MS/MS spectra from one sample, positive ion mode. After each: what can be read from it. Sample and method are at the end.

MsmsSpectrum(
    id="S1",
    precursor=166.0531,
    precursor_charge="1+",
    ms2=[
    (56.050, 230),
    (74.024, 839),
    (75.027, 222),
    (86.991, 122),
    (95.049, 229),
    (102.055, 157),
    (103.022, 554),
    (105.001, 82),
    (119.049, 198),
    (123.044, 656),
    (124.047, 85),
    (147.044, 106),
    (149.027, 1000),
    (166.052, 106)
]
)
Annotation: Likely formula C5H11NO3S ([M+H]+, ion C5H12NO3S+). RT = 7.1 min CE 35.
Chance of each structure for C5H11NO3S [M+H]+: Hydroxyethylcysteine, NC(CSCCO)C(=O)O, p=45%; other, p=55%

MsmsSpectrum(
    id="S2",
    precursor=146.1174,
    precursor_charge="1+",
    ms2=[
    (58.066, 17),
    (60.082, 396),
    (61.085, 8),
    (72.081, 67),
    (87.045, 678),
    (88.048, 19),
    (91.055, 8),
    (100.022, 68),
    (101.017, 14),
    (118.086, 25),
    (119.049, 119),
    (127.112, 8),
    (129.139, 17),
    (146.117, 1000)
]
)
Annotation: The ion is C7H16NO2+. RT = 7.1 min CE 35.

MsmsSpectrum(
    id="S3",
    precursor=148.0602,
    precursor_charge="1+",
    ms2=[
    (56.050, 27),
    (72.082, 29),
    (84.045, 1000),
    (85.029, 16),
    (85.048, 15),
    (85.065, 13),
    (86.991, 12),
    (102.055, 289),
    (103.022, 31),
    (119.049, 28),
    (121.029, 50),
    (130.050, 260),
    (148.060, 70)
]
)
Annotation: Putatively glutamic acid (C5H9NO4, [M+H]+): NC(CCC(=O)O)C(=O)O No standard was run, so an isomer is possible. Belongs to Organic acids and derivatives > Carboxylic acids and derivatives. RT = 7.2 min CE 35.

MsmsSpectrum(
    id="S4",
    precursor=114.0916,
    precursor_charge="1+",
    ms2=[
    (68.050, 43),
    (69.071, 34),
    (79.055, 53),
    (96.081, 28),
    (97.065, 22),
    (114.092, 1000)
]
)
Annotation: [M+H]+ of Caprolactam (C6H11NO); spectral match. O=C1CCCCCN1 The spectrum does not separate it from Cyclohexanone oxime (ON=C1CCCCC1). Compound class: Lactams. RT = 7.2 min CE 35.

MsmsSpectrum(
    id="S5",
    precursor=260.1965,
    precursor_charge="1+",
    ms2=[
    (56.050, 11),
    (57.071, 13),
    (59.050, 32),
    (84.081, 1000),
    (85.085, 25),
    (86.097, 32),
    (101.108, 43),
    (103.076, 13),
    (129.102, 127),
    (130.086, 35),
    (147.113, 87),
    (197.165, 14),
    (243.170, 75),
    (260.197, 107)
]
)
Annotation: [M+H]+ of H-Lys-Leu-OH (C12H25N3O3); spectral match. CC(C)CC(NC(=O)C(N)CCCCN)C(=O)O Regioisomers cannot be ruled out by MS2. (Carboxylic acids and derivatives). RT = 7.2 min CE 35.

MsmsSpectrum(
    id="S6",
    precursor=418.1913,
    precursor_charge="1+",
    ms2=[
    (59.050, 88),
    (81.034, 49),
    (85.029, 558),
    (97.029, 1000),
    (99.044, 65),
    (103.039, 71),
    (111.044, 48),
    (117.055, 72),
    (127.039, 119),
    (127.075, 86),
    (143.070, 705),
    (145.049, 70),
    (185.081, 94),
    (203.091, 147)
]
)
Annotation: Likely formula C15H28O12 ([M+NH4]+, ion C15H32NO12+). RT = 7.2 min CE 35.
Chance of each structure for C15H28O12 [M+NH4]+: CC(O)COC1C(O)C(CO)OC(OC2C(CO)OC(O)C(O)C2O)C1O, p=5%; CC(O)COCC1OC(OC2(CO)OC(CO)C(O)C2O)C(O)C(O)C1O, p=5%; CC(O)COC1C(OC2C(CO)OC(O)C(O)C2O)OC(CO)C(O)C1O, p=4%; other, p=86%

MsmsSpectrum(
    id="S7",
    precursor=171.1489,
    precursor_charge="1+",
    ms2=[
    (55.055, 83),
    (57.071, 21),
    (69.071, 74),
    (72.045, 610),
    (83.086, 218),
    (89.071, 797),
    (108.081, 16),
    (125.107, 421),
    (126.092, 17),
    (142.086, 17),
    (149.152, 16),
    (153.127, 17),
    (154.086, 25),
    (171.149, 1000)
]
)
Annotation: Likely formula C9H18N2O ([M+H]+, ion C9H19N2O+). RT = 7.2 min CE 35.
Chance of each structure for C9H18N2O [M+H]+: 3-Cyclohexyl-1,1-dimethylurea, CN(C)C(=O)NC1CCCCC1, p=33%; other, p=67%

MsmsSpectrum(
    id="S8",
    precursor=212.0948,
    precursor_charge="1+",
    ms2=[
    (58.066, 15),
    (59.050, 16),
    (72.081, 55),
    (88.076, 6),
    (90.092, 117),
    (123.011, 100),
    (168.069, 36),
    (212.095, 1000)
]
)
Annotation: The ion is C7H18NO4S+. Class: Organic sulfonic acids and derivatives. RT = 7.2 min CE 35.

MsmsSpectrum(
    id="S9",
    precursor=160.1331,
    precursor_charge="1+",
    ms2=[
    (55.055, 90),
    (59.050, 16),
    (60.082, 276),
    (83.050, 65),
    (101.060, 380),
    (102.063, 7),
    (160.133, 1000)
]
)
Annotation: The ion is C8H18NO2+. RT = 7.2 min CE 35.

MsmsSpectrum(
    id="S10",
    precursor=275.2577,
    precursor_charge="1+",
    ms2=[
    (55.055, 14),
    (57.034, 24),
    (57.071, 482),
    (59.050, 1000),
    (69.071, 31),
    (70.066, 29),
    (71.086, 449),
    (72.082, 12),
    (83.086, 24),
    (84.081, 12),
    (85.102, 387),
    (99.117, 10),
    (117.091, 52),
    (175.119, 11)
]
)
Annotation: Likely formula C16H34O3 ([M+H]+, ion C16H35O3+). RT = 7.3 min CE 35.
Chance of each structure for C16H34O3 [M+H]+: 1-(1-decoxypropan-2-yloxy)propan-2-ol, CCCCCCCCCCOCC(C)OCC(C)O, p=11%; CC(C)CCCC(C)CCOCC(C)OCC(C)O (in silico), p=8%; other, p=81%

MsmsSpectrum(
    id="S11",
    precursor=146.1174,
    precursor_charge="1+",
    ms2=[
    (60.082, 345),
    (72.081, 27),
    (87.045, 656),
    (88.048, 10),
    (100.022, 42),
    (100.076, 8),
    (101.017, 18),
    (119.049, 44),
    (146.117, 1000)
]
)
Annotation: The ion is C7H16NO2+. RT = 7.3 min CE 35.
Chance of each structure for C7H16NO2 [M]+: Acetylcholine, CC(=O)OCC[N+](C)(C)C, p=30%; Deoxycarnitine, C[N+](C)(C)CCCC(=O)O, p=10%; other, p=60%

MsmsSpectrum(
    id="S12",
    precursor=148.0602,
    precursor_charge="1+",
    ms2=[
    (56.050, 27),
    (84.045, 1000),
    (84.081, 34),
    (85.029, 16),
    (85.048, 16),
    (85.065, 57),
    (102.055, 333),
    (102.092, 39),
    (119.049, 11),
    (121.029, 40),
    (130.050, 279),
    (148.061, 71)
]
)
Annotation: glutamic acid, C5H9NO4, [M+H]+, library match (level 2). SMILES NC(CCC(=O)O)C(=O)O. Belongs to Organic acids and derivatives > Carboxylic acids and derivatives. RT = 7.3 min CE 35.

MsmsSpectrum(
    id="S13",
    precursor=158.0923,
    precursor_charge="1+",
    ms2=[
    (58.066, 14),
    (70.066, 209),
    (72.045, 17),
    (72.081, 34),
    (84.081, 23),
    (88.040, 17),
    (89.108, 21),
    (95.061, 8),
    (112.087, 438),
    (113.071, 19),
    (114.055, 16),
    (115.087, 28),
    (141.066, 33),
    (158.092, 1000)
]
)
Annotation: Likely formula C6H11N3O2 ([M+H]+, ion C6H12N3O2+). Class: Carboxylic acids and derivatives. RT = 7.4 min CE 35.
Chance of each structure for C6H11N3O2 [M+H]+: 2-amino-5-(cyanoamino)pentanoic acid, N#CNCCCC(N)C(=O)O, p=30%; NC1=NCCCC(C(=O)O)N1, p=23%; 2-amino-2-(propyliminomethylimino)acetic acid, CCCN=CN=C(N)C(=O)O, p=4%; other, p=43%

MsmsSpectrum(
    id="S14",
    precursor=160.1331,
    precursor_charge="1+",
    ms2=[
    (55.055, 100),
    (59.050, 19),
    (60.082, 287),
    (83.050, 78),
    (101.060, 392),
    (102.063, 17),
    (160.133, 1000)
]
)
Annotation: The ion is C8H18NO2+. RT = 7.4 min CE 35.

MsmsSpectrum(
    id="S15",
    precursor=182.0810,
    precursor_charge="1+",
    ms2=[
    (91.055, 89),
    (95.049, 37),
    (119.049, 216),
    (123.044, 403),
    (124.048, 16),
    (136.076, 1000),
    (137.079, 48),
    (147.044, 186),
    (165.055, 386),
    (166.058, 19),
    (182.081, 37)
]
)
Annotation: [M+H]+ of Tyrosine (C9H11NO3); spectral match. C(N)(Cc1ccc(O)cc1)C(=O)O. Belongs to Carboxylic acids and derivatives. RT = 7.4 min CE 35.

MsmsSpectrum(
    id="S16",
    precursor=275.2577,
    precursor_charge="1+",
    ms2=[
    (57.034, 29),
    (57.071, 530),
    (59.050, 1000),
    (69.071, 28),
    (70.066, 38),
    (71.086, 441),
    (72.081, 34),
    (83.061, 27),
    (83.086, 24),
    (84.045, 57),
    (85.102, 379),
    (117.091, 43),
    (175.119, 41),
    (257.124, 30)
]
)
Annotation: Likely formula C16H34O3 ([M+H]+, ion C16H35O3+). RT = 7.4 min CE 35.
Chance of each structure for C16H34O3 [M+H]+: 1-(1-decoxypropan-2-yloxy)propan-2-ol, CCCCCCCCCCOCC(C)OCC(C)O, p=11%; CC(C)CCCC(C)CCOCC(C)OCC(C)O (in silico), p=8%; other, p=81%

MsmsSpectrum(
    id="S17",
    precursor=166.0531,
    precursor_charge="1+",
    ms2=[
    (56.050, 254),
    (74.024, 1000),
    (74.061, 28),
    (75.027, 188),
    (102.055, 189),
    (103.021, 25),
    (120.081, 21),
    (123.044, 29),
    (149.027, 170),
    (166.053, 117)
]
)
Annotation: Methionine sulfoxide, C5H11NO3S, [M+H]+, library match (level 2). SMILES C[S+]([O-])CCC(N)C(=O)O Stereochemistry is not determined. (Organic acids and derivatives / Carboxylic acids and derivatives). RT = 7.4 min CE 35.

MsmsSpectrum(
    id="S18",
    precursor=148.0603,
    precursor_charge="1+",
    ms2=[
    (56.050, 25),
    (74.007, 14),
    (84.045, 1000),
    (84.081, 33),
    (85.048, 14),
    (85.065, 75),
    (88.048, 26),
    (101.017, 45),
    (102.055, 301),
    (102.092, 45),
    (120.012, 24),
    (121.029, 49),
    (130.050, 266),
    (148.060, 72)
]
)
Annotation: Level 2: glutamic acid | C5H9NO4 | [M+H]+ | NC(CCC(=O)O)C(=O)O. (Organic acids and derivatives > Carboxylic acids and derivatives). RT = 7.5 min CE 35.

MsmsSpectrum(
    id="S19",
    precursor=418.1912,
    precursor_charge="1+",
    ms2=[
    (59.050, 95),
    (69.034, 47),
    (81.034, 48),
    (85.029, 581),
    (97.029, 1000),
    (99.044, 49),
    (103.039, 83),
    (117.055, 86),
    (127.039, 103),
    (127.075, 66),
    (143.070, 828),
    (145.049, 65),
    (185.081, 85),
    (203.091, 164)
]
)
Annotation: Likely formula C15H28O12 ([M+NH4]+, ion C15H32NO12+). RT = 7.5 min CE 35.
Chance of each structure for C15H28O12 [M+NH4]+: CC(O)COC1C(O)C(CO)OC(OC2C(CO)OC(O)C(O)C2O)C1O, p=5%; CC(O)COCC1OC(OC2(CO)OC(CO)C(O)C2O)C(O)C(O)C1O, p=5%; CC(O)COC1C(OC2C(CO)OC(O)C(O)C2O)OC(CO)C(O)C1O, p=4%; other, p=86%

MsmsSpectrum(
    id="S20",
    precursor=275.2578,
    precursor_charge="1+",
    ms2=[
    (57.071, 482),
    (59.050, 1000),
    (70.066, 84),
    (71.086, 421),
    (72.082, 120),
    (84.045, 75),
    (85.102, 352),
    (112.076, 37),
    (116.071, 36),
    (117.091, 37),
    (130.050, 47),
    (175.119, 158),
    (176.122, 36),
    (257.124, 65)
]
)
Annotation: Likely formula C16H34O3 ([M+H]+, ion C16H35O3+). RT = 7.6 min CE 35.
Chance of each structure for C16H34O3 [M+H]+: 1-(1-decoxypropan-2-yloxy)propan-2-ol, CCCCCCCCCCOCC(C)OCC(C)O, p=11%; CC(C)CCCC(C)CCOCC(C)OCC(C)O (in silico), p=8%; other, p=81%

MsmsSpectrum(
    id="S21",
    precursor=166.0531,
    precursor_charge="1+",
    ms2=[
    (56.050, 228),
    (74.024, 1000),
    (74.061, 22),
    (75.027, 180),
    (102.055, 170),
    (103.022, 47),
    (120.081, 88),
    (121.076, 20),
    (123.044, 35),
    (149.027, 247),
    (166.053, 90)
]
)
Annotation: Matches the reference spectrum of Methionine sulfoxide. Formula C5H11NO3S, ion [M+H]+, structure C[S+]([O-])CCC(N)C(=O)O. Belongs to Carboxylic acids and derivatives. RT = 7.6 min CE 35.

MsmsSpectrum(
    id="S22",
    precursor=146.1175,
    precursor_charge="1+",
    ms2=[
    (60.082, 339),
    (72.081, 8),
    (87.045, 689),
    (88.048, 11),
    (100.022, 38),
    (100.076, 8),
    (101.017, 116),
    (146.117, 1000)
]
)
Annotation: The ion is C7H16NO2+. RT = 7.6 min CE 35.
Chance of each structure for C7H16NO2 [M]+: Acetylcholine, CC(=O)OCC[N+](C)(C)C, p=30%; Deoxycarnitine, C[N+](C)(C)CCCC(=O)O, p=10%; other, p=60%

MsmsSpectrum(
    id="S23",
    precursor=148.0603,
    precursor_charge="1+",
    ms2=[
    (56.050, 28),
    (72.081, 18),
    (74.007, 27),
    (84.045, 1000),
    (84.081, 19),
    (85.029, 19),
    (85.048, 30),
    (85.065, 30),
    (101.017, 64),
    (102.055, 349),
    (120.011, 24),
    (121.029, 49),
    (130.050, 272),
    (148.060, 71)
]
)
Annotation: glutamic acid, C5H9NO4, [M+H]+, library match (level 2). SMILES NC(CCC(=O)O)C(=O)O. Belongs to Carboxylic acids and derivatives. RT = 7.6 min CE 35.

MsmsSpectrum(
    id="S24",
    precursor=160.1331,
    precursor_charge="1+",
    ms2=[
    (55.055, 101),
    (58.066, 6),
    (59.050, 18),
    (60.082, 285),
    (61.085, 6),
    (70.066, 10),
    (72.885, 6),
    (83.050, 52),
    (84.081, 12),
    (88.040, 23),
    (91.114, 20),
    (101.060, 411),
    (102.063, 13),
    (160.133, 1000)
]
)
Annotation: The ion is C8H18NO2+. RT = 7.7 min CE 35.

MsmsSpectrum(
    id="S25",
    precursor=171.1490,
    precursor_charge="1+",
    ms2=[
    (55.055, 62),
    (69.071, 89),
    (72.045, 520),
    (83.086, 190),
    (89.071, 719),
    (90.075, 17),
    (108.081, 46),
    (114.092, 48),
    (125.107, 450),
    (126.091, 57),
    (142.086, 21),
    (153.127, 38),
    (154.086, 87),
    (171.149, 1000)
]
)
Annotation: Likely formula C9H18N2O ([M+H]+, ion C9H19N2O+). RT = 7.7 min CE 35.
Chance of each structure for C9H18N2O [M+H]+: 3-Cyclohexyl-1,1-dimethylurea, CN(C)C(=O)NC1CCCCC1, p=33%; other, p=67%

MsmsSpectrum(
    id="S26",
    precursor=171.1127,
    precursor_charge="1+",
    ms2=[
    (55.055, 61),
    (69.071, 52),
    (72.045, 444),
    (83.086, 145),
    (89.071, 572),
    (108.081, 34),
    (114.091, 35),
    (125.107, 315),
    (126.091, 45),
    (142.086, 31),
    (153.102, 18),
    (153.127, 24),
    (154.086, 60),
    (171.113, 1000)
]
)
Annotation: The ion is C8H15N2O2+. RT = 7.7 min CE 35.

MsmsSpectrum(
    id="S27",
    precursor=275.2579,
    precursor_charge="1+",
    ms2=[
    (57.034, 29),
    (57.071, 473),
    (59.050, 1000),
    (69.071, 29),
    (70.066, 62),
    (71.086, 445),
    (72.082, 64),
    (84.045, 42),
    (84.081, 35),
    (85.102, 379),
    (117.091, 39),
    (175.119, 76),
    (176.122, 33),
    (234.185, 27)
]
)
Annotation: Likely formula C16H34O3 ([M+H]+, ion C16H35O3+). RT = 7.8 min CE 35.
Chance of each structure for C16H34O3 [M+H]+: 1-(1-decoxypropan-2-yloxy)propan-2-ol, CCCCCCCCCCOCC(C)OCC(C)O, p=11%; CC(C)CCCC(C)CCOCC(C)OCC(C)O (in silico), p=8%; other, p=81%

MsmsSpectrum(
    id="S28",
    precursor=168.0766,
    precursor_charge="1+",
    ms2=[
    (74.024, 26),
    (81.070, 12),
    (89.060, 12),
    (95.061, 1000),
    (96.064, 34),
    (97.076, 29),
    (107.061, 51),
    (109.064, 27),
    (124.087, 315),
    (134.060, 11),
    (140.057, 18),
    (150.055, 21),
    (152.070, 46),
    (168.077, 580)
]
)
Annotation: Best structure, with high confidence: Spinacine, O=C(O)C1Cc2[nH]cnc2CN1 (C7H9N3O2, [M+H]+). RT = 7.8 min CE 35.
Chance of each structure for C7H9N3O2 [M+H]+: Spinacine, O=C(O)C1Cc2[nH]cnc2CN1, p=95%; other, p=5%

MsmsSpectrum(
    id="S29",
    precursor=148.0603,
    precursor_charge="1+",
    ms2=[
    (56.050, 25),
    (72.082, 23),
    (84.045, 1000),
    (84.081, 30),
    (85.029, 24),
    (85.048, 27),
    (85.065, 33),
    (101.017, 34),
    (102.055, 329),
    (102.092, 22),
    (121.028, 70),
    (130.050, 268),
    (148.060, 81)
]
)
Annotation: [M+H]+ of glutamic acid (C5H9NO4); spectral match. NC(CCC(=O)O)C(=O)O. Compound class: Carboxylic acids and derivatives. RT = 7.8 min CE 35.

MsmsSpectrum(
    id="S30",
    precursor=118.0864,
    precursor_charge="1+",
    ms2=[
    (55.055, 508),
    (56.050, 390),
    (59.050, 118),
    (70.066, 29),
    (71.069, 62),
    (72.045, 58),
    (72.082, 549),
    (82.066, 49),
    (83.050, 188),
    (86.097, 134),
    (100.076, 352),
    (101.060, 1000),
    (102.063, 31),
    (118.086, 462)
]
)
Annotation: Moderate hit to 5-aminopentanoate, NCCCCC(=O)O; C5H11NO2 as [M+H]+. The formula is firmer than the structure. The spectrum does not separate it from 3-Amino-2,2-dimethylpropanoic acid (CC(C)(CN)C(=O)O). Compound class: Organic acids and derivatives / Carboxylic acids and derivatives. RT = 7.8 min CE 35.

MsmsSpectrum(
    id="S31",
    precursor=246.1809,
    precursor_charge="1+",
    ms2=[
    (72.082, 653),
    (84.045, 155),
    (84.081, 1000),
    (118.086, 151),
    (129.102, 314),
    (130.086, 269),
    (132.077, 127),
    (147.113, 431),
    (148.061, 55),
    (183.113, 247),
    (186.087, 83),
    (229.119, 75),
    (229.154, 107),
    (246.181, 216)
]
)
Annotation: Likely formula C11H23N3O3 ([M+H]+, ion C11H24N3O3+). Class: Carboxylic acids and derivatives. RT = 7.9 min CE 35.
Chance of each structure for C11H23N3O3 [M+H]+: Lysylvaline, CC(C)C(NC(=O)C(N)CCCCN)C(=O)O, p=30%; Valyllysine, CC(C)C(N)C(=O)NC(CCCCN)C(=O)O, p=5%; other, p=65%

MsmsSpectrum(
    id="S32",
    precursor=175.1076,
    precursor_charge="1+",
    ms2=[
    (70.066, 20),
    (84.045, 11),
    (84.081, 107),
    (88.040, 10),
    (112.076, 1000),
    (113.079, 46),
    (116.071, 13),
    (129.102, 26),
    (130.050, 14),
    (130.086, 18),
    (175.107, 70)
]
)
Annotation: Likely formula C7H14N2O3 ([M+H]+, ion C7H15N2O3+). Class: Carboxylic acids and derivatives. RT = 7.9 min CE 35.
Chance of each structure for C7H14N2O3 [M+H]+: N-epsilon-Formyl-L-lysine, NC(CCCCNC=O)C(=O)O, p=12%; other, p=88%

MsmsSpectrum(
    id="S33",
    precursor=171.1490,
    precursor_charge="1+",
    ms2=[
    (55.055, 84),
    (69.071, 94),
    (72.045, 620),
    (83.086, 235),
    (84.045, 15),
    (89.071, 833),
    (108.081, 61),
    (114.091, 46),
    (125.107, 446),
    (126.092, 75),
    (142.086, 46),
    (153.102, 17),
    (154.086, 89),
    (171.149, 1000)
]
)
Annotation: Likely formula C9H18N2O ([M+H]+, ion C9H19N2O+). RT = 7.9 min CE 35.
Chance of each structure for C9H18N2O [M+H]+: 3-Cyclohexyl-1,1-dimethylurea, CN(C)C(=O)NC1CCCCC1, p=33%; other, p=67%

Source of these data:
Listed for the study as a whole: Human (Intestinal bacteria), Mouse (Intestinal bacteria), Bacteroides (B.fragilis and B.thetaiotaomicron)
MS platform: Thermo Q-Exactive HF
Study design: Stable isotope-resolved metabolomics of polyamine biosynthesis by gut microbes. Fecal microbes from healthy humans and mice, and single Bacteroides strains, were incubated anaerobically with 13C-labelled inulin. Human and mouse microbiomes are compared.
This injection: material: microbial cells; method: HILIC-HRMS; time: 24 h; treatment: 13C-labelled inulin tracer; sample source: Human feces
Study: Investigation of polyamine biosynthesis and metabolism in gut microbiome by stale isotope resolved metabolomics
